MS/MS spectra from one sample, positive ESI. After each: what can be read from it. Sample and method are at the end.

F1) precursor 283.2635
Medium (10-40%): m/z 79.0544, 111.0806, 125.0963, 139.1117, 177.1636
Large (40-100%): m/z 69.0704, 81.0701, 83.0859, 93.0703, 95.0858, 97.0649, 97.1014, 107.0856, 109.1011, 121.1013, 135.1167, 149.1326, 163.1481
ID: The ion is C18H35O2+. Class: Fatty Acyls. It comes off at 335 s.
Peaks:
  69.0704 C5H9+
  79.0544 C6H7+
  81.0701 C6H9+
  83.0859 C6H11+
  93.0703 C7H9+
  95.0858 C7H11+
  97.0649 C6H9O+
  97.1014 C7H13+
  107.0856 C8H11+
  109.1011 C8H13+
  111.0806 C7H11O+
  121.1013 C9H13+
  125.0963 C8H13O+
  135.1167 C10H15+
  139.1117 C9H15O+
  149.1326 C11H17+

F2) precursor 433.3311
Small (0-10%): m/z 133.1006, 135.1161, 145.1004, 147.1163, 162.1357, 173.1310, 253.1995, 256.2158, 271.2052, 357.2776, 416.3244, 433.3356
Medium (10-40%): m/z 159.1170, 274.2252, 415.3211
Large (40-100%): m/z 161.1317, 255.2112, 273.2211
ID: Ion C27H45O4+, likely [M+H]+ of C27H44O4; structure open. It comes off at 318 s.
Peaks:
  133.1006 C10H13+
  135.1161 C10H15+
  145.1004 C11H13+
  147.1163 C11H15+
  159.1170 C12H15+
  161.1317 C12H17+
  255.2112 C19H27+
  271.2052 C19H27O+
  273.2211 C19H29O+
  415.3211 C27H43O3+ loss of H2O
  433.3356 C27H45O4+ precursor

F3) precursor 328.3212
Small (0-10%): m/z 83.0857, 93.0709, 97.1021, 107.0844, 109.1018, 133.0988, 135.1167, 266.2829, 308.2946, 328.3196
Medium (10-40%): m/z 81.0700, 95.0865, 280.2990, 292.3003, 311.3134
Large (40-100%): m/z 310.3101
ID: Ion C20H42NO2+, likely [M+H]+ of C20H41NO2; structure open. Class: Organooxygen compounds. It comes off at 295 s.
Peaks:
  81.0700 C6H9+
  83.0857 C6H11+
  93.0709 C7H9+
  95.0865 C7H11+
  97.1021 C7H13+
  109.1018 C8H13+
  135.1167 C10H15+
  280.2990 C19H38N+ loss of CH4O2
  292.3003 C20H38N+ loss of 2 H2O
  310.3101 C20H40NO+ loss of H2O
  328.3196 C20H42NO2+ precursor

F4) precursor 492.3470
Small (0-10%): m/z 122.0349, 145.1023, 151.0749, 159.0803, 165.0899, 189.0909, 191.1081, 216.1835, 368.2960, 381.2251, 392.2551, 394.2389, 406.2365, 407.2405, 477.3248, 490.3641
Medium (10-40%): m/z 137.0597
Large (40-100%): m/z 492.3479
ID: No confident match or formula. It comes off at 316 s.

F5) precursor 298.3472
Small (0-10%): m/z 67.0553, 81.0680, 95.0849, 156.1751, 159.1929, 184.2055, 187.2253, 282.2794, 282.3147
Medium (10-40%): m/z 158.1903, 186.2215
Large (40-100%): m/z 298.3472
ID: The ion is C20H44N+. Class: Organonitrogen compounds. It comes off at 324 s.
Peaks:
  156.1751 C10H22N+
  158.1903 C10H24N+
  184.2055 C12H26N+
  186.2215 C12H28N+
  282.3147 C19H40N+ loss of CH4
  298.3472 C20H44N+ precursor

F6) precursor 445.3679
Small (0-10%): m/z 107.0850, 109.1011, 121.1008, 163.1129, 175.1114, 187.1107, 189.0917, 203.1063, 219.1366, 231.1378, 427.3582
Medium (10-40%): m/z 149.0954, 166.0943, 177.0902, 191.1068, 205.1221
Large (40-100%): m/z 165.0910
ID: The ion is C29H49O3+. Class: Prenol lipids. It comes off at 409 s.
Peaks:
  107.0850 C8H11+
  109.1011 C8H13+
  121.1008 C9H13+
  149.0954 C10H13O+
  165.0910 C10H13O2+
  175.1114 C12H15O+
  177.0902 C11H13O2+
  189.0917 C12H13O2+
  191.1068 C12H15O2+
  203.1063 C13H15O2+
  205.1221 C13H17O2+
  231.1378 C15H19O2+
  427.3582 C29H47O2+ loss of H2O

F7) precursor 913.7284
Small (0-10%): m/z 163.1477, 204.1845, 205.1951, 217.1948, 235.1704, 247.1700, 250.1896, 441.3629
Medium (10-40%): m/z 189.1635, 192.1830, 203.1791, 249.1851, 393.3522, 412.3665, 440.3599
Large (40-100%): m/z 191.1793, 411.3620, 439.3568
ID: The ion is C60H97O6+. It comes off at 382 s.
Peaks:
  163.1477 C12H19+
  189.1635 C14H21+
  191.1793 C14H23+
  203.1791 C15H23+
  205.1951 C15H25+
  217.1948 C16H25+
  247.1700 C16H23O2+
  249.1851 C16H25O2+
  393.3522 C29H45+
  411.3620 C29H47O+
  439.3568 C30H47O2+

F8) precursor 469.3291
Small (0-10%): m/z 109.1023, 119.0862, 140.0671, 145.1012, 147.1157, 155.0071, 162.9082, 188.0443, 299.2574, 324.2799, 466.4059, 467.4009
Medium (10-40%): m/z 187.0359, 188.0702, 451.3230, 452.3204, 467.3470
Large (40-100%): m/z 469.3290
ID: No confident match or formula. It comes off at 406 s.

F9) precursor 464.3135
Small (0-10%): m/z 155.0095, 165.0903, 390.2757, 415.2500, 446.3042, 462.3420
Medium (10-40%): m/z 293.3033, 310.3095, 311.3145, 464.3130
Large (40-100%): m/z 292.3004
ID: Ion C23H47NO6P+, likely [M+H]+ of C23H46NO6P; structure open. Class: Glycerophospholipids. It comes off at 313 s.
Ranked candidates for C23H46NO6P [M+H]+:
  CCCCCC=CCC=CCCCCCCCCNCCOP(=O)(O)OCC(O)CO (in silico), p=14%
  none of these, p=86%
Peaks:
  155.0095 C3H8O5P+
  165.0903 C10H13O2+
  292.3004 C20H38N+
  446.3042 C23H45NO5P+ loss of H2O
  464.3130 C23H47NO6P+ precursor

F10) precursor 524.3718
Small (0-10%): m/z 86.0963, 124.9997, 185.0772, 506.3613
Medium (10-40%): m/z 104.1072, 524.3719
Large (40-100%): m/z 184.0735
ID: [M+H]+ of LPC 18:0, C26H54NO7P (rule-based lipid annotation). It comes off at 340 s.
Peaks:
  86.0963 C5H12N+
  104.1072 C5H14NO+
  124.9997 C2H6O4P+
  184.0735 C5H15NO4P+
  506.3613 C26H53NO6P+ loss of H2O
  524.3719 C26H55NO7P+ precursor

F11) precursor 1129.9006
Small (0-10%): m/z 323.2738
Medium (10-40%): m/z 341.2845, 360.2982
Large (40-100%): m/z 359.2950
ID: No annotation. It comes off at 320 s.

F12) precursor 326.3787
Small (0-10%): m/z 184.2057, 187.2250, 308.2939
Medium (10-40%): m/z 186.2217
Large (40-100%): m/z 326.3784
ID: Didecyl-dimethylammonium, CCCCCCCCCC[N+](C)(C)CCCCCCCCCC or a close isomer (C22H48N, [M]+). Class: Organonitrogen compounds. It comes off at 369 s.
Ranked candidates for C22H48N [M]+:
  Didecyl-dimethylammonium, CCCCCCCCCC[N+](C)(C)CCCCCCCCCC, p=96%
  none of these, p=4%
Peaks:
  184.2057 C12H26N+
  186.2217 C12H28N+
  326.3784 C22H48N+ precursor

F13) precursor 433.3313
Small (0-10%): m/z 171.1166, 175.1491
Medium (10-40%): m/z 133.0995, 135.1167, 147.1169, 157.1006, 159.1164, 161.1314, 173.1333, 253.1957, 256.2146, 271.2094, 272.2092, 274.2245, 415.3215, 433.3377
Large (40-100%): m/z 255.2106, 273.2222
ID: Ion C27H45O4+, likely [M+H]+ of C27H44O4; structure open. It comes off at 306 s.
Peaks:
  135.1167 C10H15+
  147.1169 C11H15+
  157.1006 C12H13+
  159.1164 C12H15+
  171.1166 C13H15+
  173.1333 C13H17+
  175.1491 C13H19+
  255.2106 C19H27+
  273.2222 C19H29O+
  415.3215 C27H43O3+ loss of H2O

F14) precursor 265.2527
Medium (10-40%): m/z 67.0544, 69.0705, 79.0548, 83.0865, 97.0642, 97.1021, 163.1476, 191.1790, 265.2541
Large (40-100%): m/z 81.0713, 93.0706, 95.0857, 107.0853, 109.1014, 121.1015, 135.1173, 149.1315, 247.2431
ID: The ion is C18H33O+. It comes off at 334 s.
Peaks:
  67.0544 C5H7+
  69.0705 C5H9+
  79.0548 C6H7+
  83.0865 C6H11+
  93.0706 C7H9+
  95.0857 C7H11+
  97.0642 C6H9O+
  97.1021 C7H13+
  107.0853 C8H11+
  109.1014 C8H13+
  121.1015 C9H13+
  135.1173 C10H15+
  163.1476 C12H19+
  191.1790 C14H23+ loss of C4H10O
  265.2541 C18H33O+ precursor

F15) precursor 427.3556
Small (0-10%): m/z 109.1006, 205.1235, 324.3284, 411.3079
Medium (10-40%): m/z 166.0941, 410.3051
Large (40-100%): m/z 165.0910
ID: No confident match or formula. It comes off at 345 s.

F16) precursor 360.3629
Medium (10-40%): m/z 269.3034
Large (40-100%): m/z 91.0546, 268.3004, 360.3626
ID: Cetalkonium, CCCCCCCCCCCCCCCC[N+](C)(C)Cc1ccccc1 or a close isomer (C25H46N, [M]+). Class: Benzene and substituted derivatives. It comes off at 397 s.
Ranked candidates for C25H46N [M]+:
  Cetalkonium, CCCCCCCCCCCCCCCC[N+](C)(C)Cc1ccccc1, p=97%
  none of these, p=3%
Peaks:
  91.0546 C7H7+
  268.3004 C18H38N+ loss of C7H8
  360.3626 C25H46N+ precursor

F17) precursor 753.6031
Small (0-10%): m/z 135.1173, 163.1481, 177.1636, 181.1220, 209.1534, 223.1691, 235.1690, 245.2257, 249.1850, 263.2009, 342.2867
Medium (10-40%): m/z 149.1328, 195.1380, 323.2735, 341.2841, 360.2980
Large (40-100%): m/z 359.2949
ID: The ion is C48H81O6+. Class: Steroids and steroid derivatives. It comes off at 319 s.
Peaks:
  135.1173 C10H15+
  149.1328 C11H17+
  163.1481 C12H19+
  177.1636 C13H21+
  181.1220 C11H17O2+
  195.1380 C12H19O2+
  209.1534 C13H21O2+
  223.1691 C14H23O2+
  235.1690 C15H23O2+
  245.2257 C18H29+
  249.1850 C16H25O2+
  263.2009 C17H27O2+
  323.2735 C24H35+
  341.2841 C24H37O+
  359.2949 C24H39O2+

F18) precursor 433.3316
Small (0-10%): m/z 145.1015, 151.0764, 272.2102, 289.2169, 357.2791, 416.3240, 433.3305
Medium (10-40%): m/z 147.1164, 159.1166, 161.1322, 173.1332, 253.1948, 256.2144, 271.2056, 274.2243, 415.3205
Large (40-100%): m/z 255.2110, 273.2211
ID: Ion C27H45O4+, likely [M+H]+ of C27H44O4; structure open. It comes off at 325 s.
Peaks:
  145.1015 C11H13+
  147.1164 C11H15+
  151.0764 C9H11O2+
  159.1166 C12H15+
  161.1322 C12H17+
  173.1332 C13H17+
  255.2110 C19H27+
  271.2056 C19H27O+
  273.2211 C19H29O+
  289.2169 C19H29O2+
  357.2791 C24H37O2+ loss of C3H8O2
  415.3205 C27H43O3+ loss of H2O
  433.3305 C27H45O4+ precursor

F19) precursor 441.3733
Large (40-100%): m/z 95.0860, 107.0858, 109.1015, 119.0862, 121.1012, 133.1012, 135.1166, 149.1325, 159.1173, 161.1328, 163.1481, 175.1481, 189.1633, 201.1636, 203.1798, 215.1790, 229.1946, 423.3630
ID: Neutral formula C30H48O2 ([M+H]+); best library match Soyaspongenol C, SMILES CC1(C)C=CC2(C)CCC3(C)C(=CCC4C5(C)CCC(O)C(C)(CO)C5CCC43C)C2C1. Class: Prenol lipids. It comes off at 342 s.
Peaks:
  95.0860 C7H11+
  107.0858 C8H11+
  109.1015 C8H13+
  119.0862 C9H11+
  121.1012 C9H13+
  133.1012 C10H13+
  135.1166 C10H15+
  149.1325 C11H17+
  159.1173 C12H15+
  161.1328 C12H17+
  163.1481 C12H19+
  175.1481 C13H19+
  189.1633 C14H21+
  201.1636 C15H21+
  203.1798 C15H23+
  215.1790 C16H23+
  229.1946 C17H25+
  423.3630 C30H47O+ loss of H2O

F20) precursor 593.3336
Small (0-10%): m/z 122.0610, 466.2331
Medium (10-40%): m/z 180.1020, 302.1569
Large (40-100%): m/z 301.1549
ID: Ion C33H45N4O6+, likely [M+H]+ of C33H44N4O6; structure open. Class: Tetrapyrroles and derivatives. It comes off at 310 s.
Ranked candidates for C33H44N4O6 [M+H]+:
  Urobilinogen, CCC1=C(C)C(Cc2[nH]c(Cc3[nH]c(CC4NC(=O)C(C)=C4CC)c(C)c3CCC(=O)O)c(CCC(=O)O)c2C)NC1=O, p=45%
  none of these, p=55%
Peaks:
  122.0610 C7H8NO+
  180.1020 C10H14NO2+
  301.1549 C17H21N2O3+
  466.2331 C26H32N3O5+

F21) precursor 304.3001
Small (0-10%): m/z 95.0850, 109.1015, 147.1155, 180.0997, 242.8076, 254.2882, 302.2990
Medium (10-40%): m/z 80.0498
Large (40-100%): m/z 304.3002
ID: The ion is C21H38N+. Class: Pyridines and derivatives. It comes off at 381 s.
Peaks:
  80.0498 C5H6N+
  95.0850 C7H11+
  109.1015 C8H13+
  304.3002 C21H38N+ precursor

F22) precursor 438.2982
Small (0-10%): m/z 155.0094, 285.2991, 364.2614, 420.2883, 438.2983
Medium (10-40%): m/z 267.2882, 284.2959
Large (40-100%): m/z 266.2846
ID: [M+H]+ of LPE O-16:1, C21H44NO6P; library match, given at the level the spectrum supports. Compound class: ether lysophosphatidylethanolamine. It comes off at 302 s.
Peaks:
  266.2846 C18H36N+
  284.2959 C18H38NO+
  364.2614 C18H39NO4P+ loss of C3H6O2
  420.2883 C21H43NO5P+ loss of H2O
  438.2983 C21H45NO6P+ precursor

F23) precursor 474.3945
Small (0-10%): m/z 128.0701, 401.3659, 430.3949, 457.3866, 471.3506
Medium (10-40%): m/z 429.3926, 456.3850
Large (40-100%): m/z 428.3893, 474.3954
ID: The ion is C30H52NO3+. It comes off at 388 s.
Ranked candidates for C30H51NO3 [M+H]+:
  CC(C)CCCC(C)C1CCC2C3CC=C4CC(NC(CO)C(=O)O)CCC4(C)C3CCC12C, p=7%
  CC(C)CCCC(C)C1CCC2C3CCC4CC(C(=O)NCC(=O)O)CCC4(C)C3CCC12C (in silico), p=4%
  CC(C)CCCC(C)C1CCC2C3C(=O)CC4CC(NC(C)C(=O)O)CCC4(C)C3CCC12C (in silico), p=3%
  none of these, p=86%
Peaks:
  128.0701 C6H10NO2+
  428.3893 C29H50NO+ loss of CH2O2
  456.3850 C30H50NO2+ loss of H2O
  474.3954 C30H52NO3+ precursor

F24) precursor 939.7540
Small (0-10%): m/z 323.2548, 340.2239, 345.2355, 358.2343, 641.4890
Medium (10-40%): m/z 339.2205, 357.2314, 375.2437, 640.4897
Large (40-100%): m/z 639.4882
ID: Unknown. It comes off at 337 s.

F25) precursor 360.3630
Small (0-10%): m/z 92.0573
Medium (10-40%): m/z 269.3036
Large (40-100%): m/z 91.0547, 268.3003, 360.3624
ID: Cetalkonium, CCCCCCCCCCCCCCCC[N+](C)(C)Cc1ccccc1 or a close isomer (C25H46N, [M]+). Class: Benzene and substituted derivatives. It comes off at 395 s.
Ranked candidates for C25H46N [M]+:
  Cetalkonium, CCCCCCCCCCCCCCCC[N+](C)(C)Cc1ccccc1, p=97%
  none of these, p=3%
Peaks:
  91.0547 C7H7+
  268.3003 C18H38N+ loss of C7H8
  360.3624 C25H46N+ precursor

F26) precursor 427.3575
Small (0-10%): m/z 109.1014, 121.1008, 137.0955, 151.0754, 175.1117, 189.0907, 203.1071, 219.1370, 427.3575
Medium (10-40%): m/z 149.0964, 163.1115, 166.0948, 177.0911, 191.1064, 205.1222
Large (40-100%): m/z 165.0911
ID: The ion is C29H47O2+. Class: Prenol lipids. It comes off at 407 s.
Ranked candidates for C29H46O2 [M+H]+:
  CC(C)=CCCC(C)=CCCC(C)CCCC1(C)CCc2c(C)c(O)c(C)c(C)c2O1, p=48%
  none of these, p=52%
Peaks:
  109.1014 C8H13+
  121.1008 C9H13+
  137.0955 C9H13O+
  149.0964 C10H13O+
  151.0754 C9H11O2+
  163.1115 C11H15O+
  165.0911 C10H13O2+
  175.1117 C12H15O+
  177.0911 C11H13O2+
  189.0907 C12H13O2+
  191.1064 C12H15O2+
  203.1071 C13H15O2+
  205.1222 C13H17O2+
  427.3575 C29H47O2+ precursor

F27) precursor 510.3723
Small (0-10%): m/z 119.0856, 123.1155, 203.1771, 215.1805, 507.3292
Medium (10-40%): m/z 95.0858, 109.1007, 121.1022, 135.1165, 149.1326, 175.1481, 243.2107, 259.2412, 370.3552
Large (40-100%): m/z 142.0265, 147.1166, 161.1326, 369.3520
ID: [M+H]+ of C29H52NO4P; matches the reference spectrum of CC(C)CCCC(C)C1CCC2C3CC=C4CC(OP(=O)(O)OCCN)CCC4(C)C3CCC12C. It comes off at 384 s.
Peaks:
  95.0858 C7H11+
  109.1007 C8H13+
  119.0856 C9H11+
  121.1022 C9H13+
  135.1165 C10H15+
  142.0265 C2H9NO4P+
  147.1166 C11H15+
  149.1326 C11H17+
  161.1326 C12H17+
  175.1481 C13H19+
  243.2107 C18H27+
  259.2412 C19H31+
  369.3520 C27H45+

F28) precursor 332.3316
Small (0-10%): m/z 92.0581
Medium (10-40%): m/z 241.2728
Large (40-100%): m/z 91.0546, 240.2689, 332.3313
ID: The ion is C23H42N+. Class: Benzene and substituted derivatives. It comes off at 340 s.
Peaks:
  91.0546 C7H7+
  240.2689 C16H34N+ loss of C7H8
  332.3313 C23H42N+ precursor

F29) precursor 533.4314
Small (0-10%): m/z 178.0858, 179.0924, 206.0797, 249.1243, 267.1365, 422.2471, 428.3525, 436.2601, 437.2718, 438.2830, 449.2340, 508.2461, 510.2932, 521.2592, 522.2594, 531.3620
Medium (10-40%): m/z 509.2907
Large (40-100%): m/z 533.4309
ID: No confident match or formula. It comes off at 389 s.
